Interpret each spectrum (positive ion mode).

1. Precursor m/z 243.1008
243.1006 100 C15H15O3+ (precursor)
228.0773 15 C14H12O3+•
225.0915 21 C15H13O2+ loss of H2O
215.1059 44 C14H15O2+ loss of CO
215.0697 6 C13H11O3+ loss of C2H4
201.1276 9
201.0542 20 C12H9O3+ loss of C3H6
197.0948 12 C14H13O+ loss of CH2O2
187.1118 26 C13H15O+ loss of C2O2
187.0388 6 C11H7O3+ loss of C4H8
173.0599 8 C11H9O2+ loss of C4H6O
169.1016 5 C13H13+ loss of C2H2O3
159.0802 5 C11H11O+ loss of C4H4O2
151.0386 8 C8H7O3+ loss of C7H8
-> The ion is C15H15O3+. (p = 1.00). It comes off at 599 s.

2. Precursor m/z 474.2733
419.2148 12
418.2118 57 C25H28N3O3+ loss of C4H8
402.2166 53 C25H28N3O2+ loss of C4H8O
350.1479 51 C20H20N3O3+
346.1532 45 C21H20N3O2+
338.1477 23
335.1572 17
334.1529 100 C20H20N3O2+
333.1440 18
332.1370 28
321.1946 32 C21H25N2O+
320.1378 26 C19H18N3O2+
278.0916 13 C16H12N3O2+
266.0912 13 C15H12N3O2+
-> Ion C29H36N3O3+, likely [M+H]+ of C29H35N3O3; structure open. (p = 0.94). It comes off at 602 s.

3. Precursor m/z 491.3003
418.2112 50 C25H28N3O3+ loss of C4H11N
405.2030 20 C24H27N3O3+•
402.2164 64 C25H28N3O2+ loss of C4H11NO
388.2006 16 C24H26N3O2+
350.1477 54 C20H20N3O3+
346.1525 42
338.1472 37
335.1568 15
334.1531 100 C20H20N3O2+
332.1375 14 C20H18N3O2+
321.1945 15 C21H25N2O+
320.1377 29 C19H18N3O2+
266.0912 13 C15H12N3O2+
69.0704 13 C5H9+
-> Ion C29H39N4O3+, likely [M+NH4]+ of C29H35N3O3; structure open. (p = 0.98). It comes off at 602 s.

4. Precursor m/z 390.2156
355.2823 7
335.1566 9
334.1529 51 C20H20N3O2+ loss of C4H8
322.1527 30
321.1449 21
306.1219 8 C18H16N3O2+ loss of C6H12
267.0947 9
266.0913 80 C15H12N3O2+
255.0946 9
254.0912 100 C14H12N3O2+
253.0835 17 C14H11N3O2+•
226.0966 7 C13H12N3O+
149.0229 8
69.0703 42 C5H9+
-> Ion C24H28N3O2+, likely [M+H]+ of C24H27N3O2; structure open. Class: Indoles and derivatives. (p = 0.99). It comes off at 603 s.
Structure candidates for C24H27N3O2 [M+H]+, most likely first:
- C=CC(C)(C)c1[nH]c2c(CC=C(C)C)cccc2c1C=c1nc(O)c(=C)[nH]c1=O (0.12)
- C=CC(C)(C)c1[nH]c2cc(CC=C(C)C)ccc2c1C=c1nc(O)c(=C)nc1O (0.10)
- C=CC(C)(C)c1[nH]c2ccc(CC=C(C)C)cc2c1C=c1nc(O)c(=C)[nH]c1=O (0.07)
- not listed (0.71)

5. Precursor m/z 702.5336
472.7644 5
455.7162 6
284.1584 6
279.0563 4 C6H15O12+
177.1116 8 C8H17O4+
148.8132 5
133.0853 52 C6H13O3+
117.0915 6 C6H13O2+
89.0600 100 C4H9O2+
87.0444 8 C4H7O2+
85.1014 5 C6H13+
73.0653 5 C4H9O+
71.0860 19 C5H11+
57.0705 25 C4H9+
-> Ion C35H76NO12+, likely [M+NH4]+ of C35H72O12; structure open. Class: Organooxygen compounds. (p = 0.93). It comes off at 604 s.
Structure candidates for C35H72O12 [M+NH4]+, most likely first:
- CCCCCCCCCCCCCOCCOCCOCCOCCOCCOCCOCCOCCOCCOCCOCCO (0.30)
- CC(C)CCCCCCCCCCOCCOCCOCCOCCOCCOCCOCCOCCOCCOCCOCCO (0.08)
- not listed (0.62)

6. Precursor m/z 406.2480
406.2485 72 C25H32N3O2+ (precursor)
350.1471 29
338.1483 24
337.1745 31
334.1540 78 C20H20N3O2+ loss of C5H12
320.1368 26
280.2006 27
279.1970 100 C20H25N+•
278.1899 31 C20H24N+
270.1224 91 C15H16N3O2+
266.0914 38 C15H12N3O2+
264.1742 53 C19H22N+
210.1276 21 C15H16N+
69.0704 28 C5H9+
-> Ion C25H32N3O2+, likely [M+H]+ of C25H31N3O2; structure open. (p = 0.94). It comes off at 605 s.

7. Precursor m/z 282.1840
282.1838 62 C19H24NO+ (precursor)
264.1734 11 C19H22N+ loss of H2O
226.1229 42 C15H16NO+ loss of C4H8
224.1430 27 C16H18N+ loss of C3H6O
214.1222 100 C14H16NO+ loss of C5H8
208.1109 10 C15H14N+ loss of C4H10O
196.1116 90 C14H14N+ loss of C5H10O
156.0805 13 C11H10N+
151.0284 41
150.0263 33
149.0227 11
95.0859 11 C7H11+
69.0704 79 C5H9+
57.0705 10 C4H9+
-> Ion C19H24NO+, likely [M+H]+ of C19H23NO; structure open. (p = 0.94). It comes off at 605 s.
Structure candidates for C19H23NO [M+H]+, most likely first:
- C=CC(C)(C)c1[nH]c2cc(CC=C(C)C)ccc2c1C=O (0.24)
- C=CC(C)(C)c1[nH]c2ccc(CC=C(C)C)cc2c1C=O (0.22)
- CC(C)=CCC(C)(C=C(C)C=O)c1ccc(C)c(C#N)c1 (0.04)
- not listed (0.50)

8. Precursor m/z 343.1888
287.1266 26 C17H19O4+ loss of C4H8
259.0956 12 C15H15O4+ loss of C6H12
242.0891 12
241.0851 100 C15H13O3+
233.0796 8 C13H13O4+
232.0723 37 C13H12O4+•
228.0775 12 C14H12O3+•
223.0750 10
217.0857 15 C13H13O3+
213.0903 63 C14H13O2+
195.0803 10 C14H11O+
185.0955 11 C13H13O+
179.0332 14 C9H7O4+
69.0705 11 C5H9+
-> The ion is C21H27O4+. (p = 0.94). It comes off at 608 s.

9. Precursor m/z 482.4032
455.7113 5
148.1741 4
133.0856 43
90.0640 4
89.0600 100
87.0445 4
71.0860 9 C5H11+
57.0705 20 C4H9+
-> Ion C25H56NO7+, likely [M+NH4]+ of C25H52O7; structure open. Class: Organooxygen compounds. (p = 0.95). It comes off at 618 s.
Structure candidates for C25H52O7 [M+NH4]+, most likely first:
- CCCCCCCCCCCCCOCCOCCOCCOCCOCCOCCO (0.30)
- CC(C)CCCCCCCCCCOCCOCCOCCOCCOCCOCCO (0.11)
- not listed (0.59)

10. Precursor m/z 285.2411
285.2413 100 C17H33O3+ (precursor)
229.2161 32 C14H29O2+ loss of C3H4O
111.1171 9 C8H15+
109.1013 31 C8H13+
95.0857 78 C7H11+
93.0369 11
85.1015 28 C6H13+
81.0702 40 C6H9+
75.0265 36
71.0859 51 C5H11+
69.0703 14 C5H9+
67.0547 26 C5H7+
57.0706 47 C4H9+
57.0341 15 C3H5O+
-> The ion is C17H33O3+. Class: Glycerolipids. (p = 1.00). It comes off at 621 s.

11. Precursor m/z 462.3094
406.2494 23 C25H32N3O2+ loss of C4H8
339.1882 15
338.1842 100 C20H24N3O2+
337.1723 13
336.1674 9
334.2517 13 C24H32N+
278.1898 17 C20H24N+
270.1223 47 C15H16N3O2+
269.1105 10
266.1895 58 C19H24N+
211.1345 23 C15H17N+•
210.1275 21 C15H16N+
198.1268 40 C14H16N+
130.0651 11 C9H8N+
-> Formula C29H39N3O2, ion [M+H]+. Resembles echinulin (C=CC(C)(C)c1[nH]c2c(CC=C(C)C)cc(CC=C(C)C)cc2c1CC1NC(=O)C(C)NC1=O) but not peak for peak; possibly an isomer. Compound class: Organic acids and derivatives / Carboxylic acids and derivatives. It comes off at 626 s.

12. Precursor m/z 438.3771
301.2764 4
239.1478 25 C10H23O6+
222.0172 4
195.1220 4 C8H19O5+
177.1119 4
165.1125 3
151.0964 5 C6H15O4+
133.0856 58
113.9317 4
102.8900 3
89.0600 100
85.1014 8 C6H13+
71.0861 23 C5H11+
57.0705 22 C4H9+
-> Ion C23H52NO6+, likely [M+NH4]+ of C23H48O6; structure open. Class: Organooxygen compounds. (p = 0.90). It comes off at 627 s.
Structure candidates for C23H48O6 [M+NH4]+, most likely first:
- 2-[2-[2-[2-(2-tridecoxyethoxy)ethoxy]ethoxy]ethoxy]ethanol, CCCCCCCCCCCCCOCCOCCOCCOCCOCCO (0.30)
- CCCCCCCCCCCC(C)OCCOCCOCCOCCOCCO (in silico) (0.07)
- not listed (0.63)

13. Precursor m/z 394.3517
338.1828 10
270.1235 17
266.1890 7
198.1270 20
195.1219 54 C8H19O5+
177.1129 6
151.0959 8 C6H15O4+
149.0220 5
133.0853 52
89.0600 100
85.1014 11 C6H13+
71.0858 24 C5H11+
69.0701 9 C5H9+
57.0704 32 C4H9+
-> Ion C21H48NO5+, likely [M+NH4]+ of C21H44O5; structure open. Class: Organooxygen compounds. (p = 0.95). It comes off at 628 s.
Structure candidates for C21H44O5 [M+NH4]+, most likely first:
- 2-[2-[2-(2-tridecoxyethoxy)ethoxy]ethoxy]ethanol, CCCCCCCCCCCCCOCCOCCOCCOCCO (0.30)
- 2-[2-[2-[2-(11-methyldodecoxy)ethoxy]ethoxy]ethoxy]ethanol, CC(C)CCCCCCCCCCOCCOCCOCCOCCO (0.05)
- not listed (0.65)

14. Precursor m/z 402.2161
402.2168 35 C25H28N3O2+ (precursor)
346.1534 13 C21H20N3O2+ loss of C4H8
335.1570 7
334.1521 61
333.1454 100 C20H19N3O2+•
332.1381 5 C20H18N3O2+ loss of C5H10
319.1266 13
318.1224 68 C19H16N3O2+ loss of C6H12
306.1582 7 C19H20N3O+ loss of C6H8O
305.2002 20 C21H25N2+ loss of C4H3NO2
305.1501 5
292.1073 10 C17H14N3O2+
237.1380 17 C16H17N2+
236.1302 5
-> Ion C25H28N3O2+, likely [M+H]+ of C25H27N3O2; structure open. (p = 0.95). It comes off at 638 s.

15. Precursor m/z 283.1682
283.1665 12 C19H23O2+ (precursor)
228.1094 11
227.1058 100 C15H15O2+ loss of C4H8
212.0836 5
209.0960 4
199.1115 2
69.0703 2
55.0547 1
-> The ion is C19H23O2+. (p = 0.99). It comes off at 639 s.

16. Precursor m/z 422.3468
314.2774 15
313.2723 100 C19H37O3+
239.2362 9
123.1168 9 C9H15+
109.1015 14 C8H13+
97.1015 8 C7H13+
95.0857 28 C7H11+
83.0860 16 C6H11+
81.0702 18 C6H9+
75.0446 27 C3H7O2+
71.0860 9 C5H11+
67.0548 10 C5H7+
57.0706 13 C4H9+
57.0342 19 C3H5O+
-> Ion C22H48NO6+, likely [M+NH4]+ of C22H44O6; structure open. Class: Glycerolipids. (p = 0.99). It comes off at 640 s.
Structure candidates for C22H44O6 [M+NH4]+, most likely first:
- [3-(2,3-dihydroxypropoxy)-2-hydroxypropyl] hexadecanoate, CCCCCCCCCCCCCCCC(=O)OCC(O)COCC(O)CO (0.42)
- CC(C)CCCCCCCCCCCCC(=O)OCC(O)COCC(O)CO (0.05)
- CCCCCCCCCCCCCCCC(=O)OC(CO)COCC(O)CO (in silico) (0.05)
- [2-(2,3-dihydroxypropoxy)-3-hydroxypropyl] hexadecanoate, CCCCCCCCCCCCCCCC(=O)OCC(CO)OCC(O)CO (0.04)
- not listed (0.44)

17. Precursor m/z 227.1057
227.1056 100 C15H15O2+ (precursor)
212.0826 43 C14H12O2+•
209.0951 10 C15H13O+ loss of H2O
199.8346 7
199.1110 11 C14H15O+ loss of CO
186.2203 8
157.0641 9 C11H9O+ loss of C4H6O
114.0915 10
109.1012 7
101.8558 5
97.1013 7
95.0860 8 C7H11+
93.0699 6 C7H9+
-> The ion is C15H15O2+. (p = 0.97). It comes off at 641 s.

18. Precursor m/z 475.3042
403.2175 8
402.2166 40 C25H28N3O2+ loss of C4H11N
390.2162 16 C24H28N3O2+ loss of C5H11N
389.2101 13 C24H27N3O2+•
346.1537 12 C21H20N3O2+
335.1564 13
334.1530 100 C20H20N3O2+
333.1451 20 C20H19N3O2+•
323.1575 6
322.1531 39 C19H20N3O2+
321.1457 17 C19H19N3O2+•
266.0914 50 C15H12N3O2+
254.0915 14 C14H12N3O2+
69.0704 9 C5H9+
-> Ion C29H39N4O2+, likely [M+NH4]+ of C29H35N3O2; structure open. Class: Indoles and derivatives. (p = 0.98). It comes off at 643 s.

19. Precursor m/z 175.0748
175.0748 100 C11H11O2+ (precursor)
160.0513 16 C10H8O2+•
157.0644 5 C11H9O+ loss of H2O
148.8143 1
147.0799 21 C10H11O+ loss of CO
129.0696 30 C10H9+ loss of CH2O2
119.0854 4 C9H11+ loss of C2O2
115.8647 1
105.0696 1 C8H9+ loss of C3H2O2
105.0334 2 C7H5O+ loss of C4H6O
91.0542 2 C7H7+ loss of C4H4O2
90.0198 1
69.0337 6 C4H5O+
62.9757 1
-> The ion is C11H11O2+. (p = 1.00). It comes off at 643 s.

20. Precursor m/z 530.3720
407.2523 17
406.2470 100 C25H32N3O2+
350.1832 7
339.1858 12
338.1841 92 C20H24N3O2+
335.2546 7
334.2513 45 C24H32N+
279.1977 12 C20H25N+•
278.1892 35 C20H24N+
270.1227 30 C15H16N3O2+
266.1891 58 C19H24N+
264.1750 7 C19H22N+
210.1270 28 C15H16N+
198.1269 33 C14H16N+
-> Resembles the [M+H]+ spectrum of echinulin (C=CC(C)(C)c1[nH]c2c(CC=C(C)C)cc(CC=C(C)C)cc2c1CC1NC(=O)C(C)NC1=O, m/z 462.3115); the precursor differs by +C5H8. 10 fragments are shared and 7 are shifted. So [M+H]+ of C34H47N3O2. Treat the relationship as a lead only. It comes off at 644 s.

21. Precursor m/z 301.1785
301.1793 5 C19H25O3+ (precursor)
246.1196 9
245.1166 78 C15H17O3+ loss of C4H8
243.1374 20 C16H19O2+ loss of C3H6O
232.1406 11
231.1374 100 C15H19O2+ loss of C4H6O
227.1062 15 C15H15O2+ loss of C4H10O
191.0699 6 C11H11O3+
189.0905 10 C12H13O2+
187.0746 9 C12H11O2+
175.0750 54 C11H11O2+
161.0588 4 C10H9O2+
71.0496 11 C4H7O+
69.0705 7 C5H9+
-> The ion is C19H25O3+. (p = 1.00). It comes off at 645 s.

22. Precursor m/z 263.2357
263.2365 60 C18H31O+ (precursor)
245.2259 43 C18H29+ loss of H2O
179.0332 31
135.1163 15 C10H15+
133.1009 19 C10H13+
123.1166 23 C9H15+
121.1010 23 C9H13+
109.1013 50 C8H13+
107.0856 15 C8H11+
95.0857 97 C7H11+
93.0699 18 C7H9+
81.0703 100 C6H9+
79.0548 17 C6H7+
67.0548 63 C5H7+
-> The ion is C18H31O+. Class: Fatty Acyls. (p = 1.00). It comes off at 645 s.

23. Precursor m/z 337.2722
337.2712 47 C21H37O3+ (precursor)
135.1169 11 C10H15+
123.1169 13 C9H15+
121.1016 25 C9H13+
109.1012 53 C8H13+
107.0856 24 C8H11+
97.1017 23 C7H13+
95.0858 93 C7H11+
93.0700 23 C7H9+
83.0860 35 C6H11+
81.0703 100 C6H9+
69.0704 36 C5H9+
67.0549 68 C5H7+
55.0549 23 C4H7+
-> The ion is C21H37O3+. (p = 1.00). It comes off at 645 s.

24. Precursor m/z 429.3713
429.3719 100 C29H49O2+ (precursor)
412.3627 6
411.3612 20 C29H47O+ loss of H2O
393.3509 17 C29H45+ loss of 2 H2O
389.8591 5
309.0696 6
271.2035 6
175.1124 6 C12H15O+
149.1322 5 C11H17+
136.8456 5
121.1005 5 C9H13+
95.0860 10 C7H11+
81.0702 23 C6H9+
69.0702 5 C5H9+
-> The ion is C29H49O2+. (p = 0.99). It comes off at 646 s.

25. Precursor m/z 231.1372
231.1374 51 C15H19O2+ (precursor)
176.0785 7
175.0749 100 C11H11O2+ loss of C4H8
161.0593 10 C10H9O2+ loss of C5H10
160.0512 1
149.0591 2
147.0801 2
129.0697 2
69.0704 21 C5H9+
50.0480 1
-> The ion is C15H19O2+. (p = 1.00) Possibly an in-source product of scan 21. It comes off at 648 s.

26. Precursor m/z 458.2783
402.2171 25 C25H28N3O2+ loss of C4H8
389.2076 11 C24H27N3O2+•
346.1534 15 C21H20N3O2+
335.1563 14
334.1530 100 C20H20N3O2+
333.1453 25 C20H19N3O2+•
322.1534 40 C19H20N3O2+
321.1456 26 C19H19N3O2+•
306.1599 8 C19H20N3O+
306.1228 9 C18H16N3O2+
292.1063 9 C17H14N3O2+
266.0917 69 C15H12N3O2+
254.0920 18 C14H12N3O2+
69.0705 12 C5H9+
-> Ion C29H36N3O2+, likely [M+H]+ of C29H35N3O2; structure open. Class: Indoles and derivatives. (p = 0.99). It comes off at 657 s.
Structure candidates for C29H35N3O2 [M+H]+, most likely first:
- C=CC(C)(C)c1[nH]c2c(CC=C(C)C)cc(CC=C(C)C)cc2c1C=c1nc(O)c(=C)[nH]c1=O (0.09)
- C=CC(C)(C)c1[nH]c2ccc(CC=C(C)C)c(CC=C(C)C)c2c1C=c1nc(O)c(=C)[nH]c1=O (0.03)
- not listed (0.88)

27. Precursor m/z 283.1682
283.1685 41 C19H23O2+ (precursor)
276.7455 3
228.1106 6
227.1062 100 C15H15O2+ loss of C4H8
212.0824 4
163.8690 3
81.0706 2
69.0704 10 C5H9+
62.9014 2
-> The ion is C19H23O2+. (p = 0.99). It comes off at 660 s.

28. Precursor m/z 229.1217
229.1219 100 C15H17O2+ (precursor)
214.0989 7 C14H14O2+•
211.1121 4 C15H15O+ loss of H2O
201.1269 6 C14H17O+ loss of CO
201.0907 4 C13H13O2+ loss of C2H4
187.0749 24 C12H11O2+ loss of C3H6
175.0753 5 C11H11O2+ loss of C4H6
173.0595 21 C11H9O2+ loss of C4H8
161.0593 25 C10H9O2+ loss of C5H8
137.0592 3 C8H9O2+ loss of C7H8
95.0856 3 C7H11+
81.0701 5 C6H9+
69.0704 5 C5H9+
67.0546 4 C5H7+
-> The ion is C15H17O2+. (p = 1.00). It comes off at 664 s.

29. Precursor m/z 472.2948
410.6560 5
404.2313 23
403.2250 100 C25H29N3O2+•
388.2021 22 C24H26N3O2+ loss of C6H12
349.1740 6
348.1680 66
347.1613 8
337.1762 5
336.1690 37 C20H22N3O2+
335.1624 35 C20H21N3O2+•
334.1531 10 C20H20N3O2+
192.1015 6 C11H14NO2+
87.0668 4
-> Ion C30H38N3O2+, likely [M+H]+ of C30H37N3O2; structure open. (p = 0.91). It comes off at 665 s.

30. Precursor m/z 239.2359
163.0753 10
123.1167 8 C9H15+
109.1011 33 C8H13+
105.0336 9
97.1014 15 C7H13+
95.0857 100 C7H11+
85.1013 22 C6H13+
83.0858 25 C6H11+
81.0702 57 C6H9+
71.0860 45 C5H11+
69.0703 22 C5H9+
67.0547 42 C5H7+
57.0705 68 C4H9+
55.0549 12 C4H7+
-> The ion is C16H31O+. Class: Fatty Acyls. (p = 1.00). It comes off at 679 s.

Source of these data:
Organisms in the study include: Bacteria, Fungi
Instrument: Q Exactive Plus
Run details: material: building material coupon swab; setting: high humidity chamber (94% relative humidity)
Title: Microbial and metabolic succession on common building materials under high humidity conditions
